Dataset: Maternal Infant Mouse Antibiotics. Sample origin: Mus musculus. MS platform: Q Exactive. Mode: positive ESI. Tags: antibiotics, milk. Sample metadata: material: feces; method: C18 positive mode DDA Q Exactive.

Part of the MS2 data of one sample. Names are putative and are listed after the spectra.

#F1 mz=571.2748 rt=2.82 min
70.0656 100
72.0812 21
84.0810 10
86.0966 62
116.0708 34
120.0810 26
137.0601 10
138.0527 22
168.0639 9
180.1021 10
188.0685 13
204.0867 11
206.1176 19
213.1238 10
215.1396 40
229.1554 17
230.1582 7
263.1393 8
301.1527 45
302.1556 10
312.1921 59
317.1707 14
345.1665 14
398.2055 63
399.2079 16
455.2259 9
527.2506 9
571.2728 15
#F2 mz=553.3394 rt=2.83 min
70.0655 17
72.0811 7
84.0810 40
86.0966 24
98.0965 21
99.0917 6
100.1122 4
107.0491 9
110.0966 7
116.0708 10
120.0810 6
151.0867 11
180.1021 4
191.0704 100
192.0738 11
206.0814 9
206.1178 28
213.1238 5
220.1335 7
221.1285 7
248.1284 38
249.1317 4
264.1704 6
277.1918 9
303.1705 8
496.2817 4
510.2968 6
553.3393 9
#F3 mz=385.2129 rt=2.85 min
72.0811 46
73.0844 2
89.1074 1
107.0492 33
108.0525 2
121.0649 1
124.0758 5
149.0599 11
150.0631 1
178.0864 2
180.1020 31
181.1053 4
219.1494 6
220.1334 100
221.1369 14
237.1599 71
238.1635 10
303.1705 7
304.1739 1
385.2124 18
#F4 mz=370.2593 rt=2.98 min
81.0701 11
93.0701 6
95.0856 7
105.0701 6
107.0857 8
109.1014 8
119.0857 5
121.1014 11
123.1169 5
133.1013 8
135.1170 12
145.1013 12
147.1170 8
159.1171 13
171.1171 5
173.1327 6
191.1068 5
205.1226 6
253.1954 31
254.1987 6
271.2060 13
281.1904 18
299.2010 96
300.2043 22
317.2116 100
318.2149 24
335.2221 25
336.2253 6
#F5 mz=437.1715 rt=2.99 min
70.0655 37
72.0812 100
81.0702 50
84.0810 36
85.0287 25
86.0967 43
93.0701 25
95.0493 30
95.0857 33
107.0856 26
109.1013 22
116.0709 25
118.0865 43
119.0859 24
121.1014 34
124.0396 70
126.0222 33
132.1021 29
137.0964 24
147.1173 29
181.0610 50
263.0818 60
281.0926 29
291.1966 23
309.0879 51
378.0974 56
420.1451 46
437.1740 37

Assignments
F1 (571.2748): C27H40N4NaO8+; most likely C27H40N4O8 as [M+Na]+. No structure assigned. Class: Carboxylic acids and derivatives. This ion alone may not settle the call.
Peak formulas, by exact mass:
  70.0656 = C4H8N+
  72.0812 = C4H10N+
  84.0810 = C5H10N+
  86.0966 = C5H12N+
  116.0708 = C5H10NO2+
  120.0810 = C8H10N+
  137.0601 = C8H9O2+
  138.0527 = C5H9NNaO2+
  168.0639 = C6H11NNaO3+
  180.1021 = C10H14NO2+
  188.0685 = C9H11NNaO2+
  204.0867 = C8H14NO5+
  206.1176 = C12H16NO2+
  213.1238 = C10H17N2O3+
  215.1396 = C10H19N2O3+
  229.1554 = C11H21N2O3+
  263.1393 = C14H19N2O3+
  301.1527 = C15H22N2NaO3+
  312.1921 = C15H26N3O4+
  317.1707 = C14H25N2O6+
  345.1665 = C15H25N2O7+
  398.2055 = C20H29N3NaO4+ loss of C7H11NO4
  455.2259 = C22H32N4NaO5+ loss of C5H8O3
  571.2728 = C27H40N4NaO8+ precursor
F2 (553.3394): C31H45N4O5+; most likely C31H44N4O5 as [M+H]+. No structure assigned.
Peak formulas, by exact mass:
  70.0655 = C4H8N+
  72.0811 = C4H10N+
  84.0810 = C5H10N+
  86.0966 = C5H12N+
  98.0965 = C6H12N+
  99.0917 = C5H11N2+
  107.0491 = C7H7O+
  110.0966 = C7H12N+
  116.0708 = C5H10NO2+
  120.0810 = C8H10N+
  151.0867 = C8H11N2O+
  191.0704 = C11H11O3+
  206.0814 = C11H12NO3+
  206.1178 = C12H16NO2+
  213.1238 = C10H17N2O3+
  220.1335 = C13H18NO2+
  221.1285 = C12H17N2O2+
  248.1284 = C14H18NO3+
  264.1704 = C14H22N3O2+
  277.1918 = C16H25N2O2+
  303.1705 = C17H23N2O3+
  496.2817 = C28H38N3O5+ loss of C3H7N
  510.2968 = C29H40N3O5+ loss of C2H5N
  553.3393 = C31H45N4O5+ precursor
F3 (385.2129): The ion is C22H29N2O4+.
Peak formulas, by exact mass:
  72.0811 = C4H10N+
  107.0492 = C7H7O+
  124.0758 = C7H10NO+
  149.0599 = C9H9O2+
  180.1020 = C10H14NO2+
  219.1494 = C13H19N2O+ loss of C9H10O3
  220.1334 = C13H18NO2+ loss of C9H11NO2
  237.1599 = C13H21N2O2+ loss of C9H8O2
  303.1705 = C17H23N2O3+ loss of C5H6O
  385.2124 = C22H29N2O4+ precursor
F4 (370.2593): C20H36NO5+; most likely C20H32O5 as [M+NH4]+. No structure assigned.
Peak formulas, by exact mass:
  81.0701 = C6H9+
  93.0701 = C7H9+
  95.0856 = C7H11+
  105.0701 = C8H9+
  107.0857 = C8H11+
  109.1014 = C8H13+
  119.0857 = C9H11+
  123.1169 = C9H15+
  133.1013 = C10H13+
  135.1170 = C10H15+
  145.1013 = C11H13+
  147.1170 = C11H15+
  159.1171 = C12H15+
  171.1171 = C13H15+ loss of C7H21NO5
  173.1327 = C13H17+ loss of C7H19NO5
  191.1068 = C12H15O2+ loss of C8H21NO3
  253.1954 = C19H25+ loss of CH11NO5
  271.2060 = C19H27O+ loss of CH9NO4
  281.1904 = C20H25O+ loss of H11NO4
  299.2010 = C20H27O2+ loss of H9NO3
  317.2116 = C20H29O3+ loss of 2 H2O + NH3
  335.2221 = C20H31O4+ loss of H2O + NH3
F5 (437.1715): Best ion formula, uncertain: C24H25N2O6+.
Peak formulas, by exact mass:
  70.0655 = C4H8N+
  72.0812 = C4H10N+
  81.0702 = C6H9+
  84.0810 = C5H10N+
  85.0287 = C4H5O2+
  86.0967 = C5H12N+
  93.0701 = C7H9+
  95.0493 = C6H7O+
  95.0857 = C7H11+
  107.0856 = C8H11+
  109.1013 = C8H13+
  116.0709 = C5H10NO2+
  118.0865 = C5H12NO2+
  119.0859 = C9H11+
  124.0396 = C6H6NO2+
  132.1021 = C6H14NO2+
  137.0964 = C9H13O+
  147.1173 = C11H15+
  181.0610 = C8H9N2O3+
  263.0818 = C16H11N2O2+ loss of C8H14O4
  281.0926 = C16H13N2O3+ loss of C8H12O3
  309.0879 = C17H13N2O4+ loss of C7H12O2
  378.0974 = C21H16NO6+ loss of C3H9N
  420.1451 = C24H22NO6+ loss of NH3
  437.1740 = C24H25N2O6+ precursor
Ranked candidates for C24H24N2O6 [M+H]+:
  O=C1C(=Cc2ccc3c(c2)OCO3)Oc2c1ccc1c2CN(CCN2CCOCC2)CO1 (19%)
  none of these (81%)
